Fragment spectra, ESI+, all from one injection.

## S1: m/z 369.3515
369.352 [100] C27H45+ precursor
287.273 [4] C21H35+ (C6H10 lost)
259.242 [7] C19H31+
257.227 [5] C19H29+
243.211 [7] C18H27+
233.226 [5] C17H29+
215.179 [6] C16H23+
203.179 [5] C15H23+
189.164 [5] C14H21+
175.148 [8] C13H19+
161.133 [16] C12H17+
149.133 [7] C11H17+
147.117 [16] C11H15+
135.117 [13] C10H15+
123.117 [5] C9H15+
121.101 [4] C9H13+
109.101 [8] C8H13+
95.086 [6] C7H11+
Result: The ion is C27H45+. Class: Steroids and steroid derivatives. Estimated probability 1.00. RT = 4397 s

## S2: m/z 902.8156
605.549 [16] C39H73O4+
603.534 [100] C39H71O4+
602.521 [4]
601.519 [15] C39H69O4+
339.289 [4] C21H39O3+
265.253 [18] C18H33O+
247.242 [6] C18H31+
149.133 [5] C11H17+
135.117 [8] C10H15+
123.117 [5] C9H15+
121.101 [8] C9H13+
111.117 [3]
109.101 [9] C8H13+
97.101 [6] C7H13+
95.086 [12] C7H11+
Result: Lipid: TG 54:3 (C57H104O6, [M+NH4]+). RT = 4452 s

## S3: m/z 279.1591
261.220 [34]
261.174 [11]
243.210 [13]
219.173 [10]
151.111 [10] C10H15O+
149.133 [17] C11H17+
149.023 [100] C8H5O3+
139.112 [12] C9H15O+
137.096 [32] C9H13O+
135.117 [15] C10H15+
125.096 [10] C8H13O+
123.117 [21] C9H15+
123.080 [18] C8H11O+
121.101 [20] C9H13+
116.968 [18]
109.101 [26] C8H13+
107.086 [11] C8H11+
95.086 [23] C7H11+
Result: Ion C16H23O4+, likely [M+H]+ of C16H22O4; structure open. Class: Benzene and substituted derivatives. Estimated probability 1.00. RT = 4569 s.
Candidates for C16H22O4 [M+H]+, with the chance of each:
- 12% Dibutyl phthalate, CCCCOC(=O)c1ccccc1C(=O)OCCCC
- 88% other

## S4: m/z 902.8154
605.549 [17] C39H73O4+
604.538 [3]
603.534 [100] C39H71O4+
602.522 [5]
601.519 [15] C39H69O4+
339.290 [5] C21H39O3+
265.253 [20] C18H33O+
263.237 [4]
247.243 [6] C18H31+
149.133 [6] C11H17+
135.117 [11] C10H15+
123.117 [6] C9H15+
121.101 [10] C9H13+
111.117 [4] C8H15+
109.101 [12] C8H13+
107.086 [3]
97.101 [8] C7H13+
95.086 [17] C7H11+
Result: [M+NH4]+ of TG 54:3, C57H104O6 (rule-based lipid annotation). RT = 4393 s

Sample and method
Source: Mus musculus
Instrument: LTQ Orbitrap Velos
Study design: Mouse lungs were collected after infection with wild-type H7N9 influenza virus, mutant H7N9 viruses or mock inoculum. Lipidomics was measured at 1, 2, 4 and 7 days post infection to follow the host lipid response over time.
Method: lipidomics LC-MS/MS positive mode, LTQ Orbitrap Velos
Material: lung
Time: 7 days
Dataset: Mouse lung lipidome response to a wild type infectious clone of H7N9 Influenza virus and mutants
Tags: omics, lipidomics, H7N9
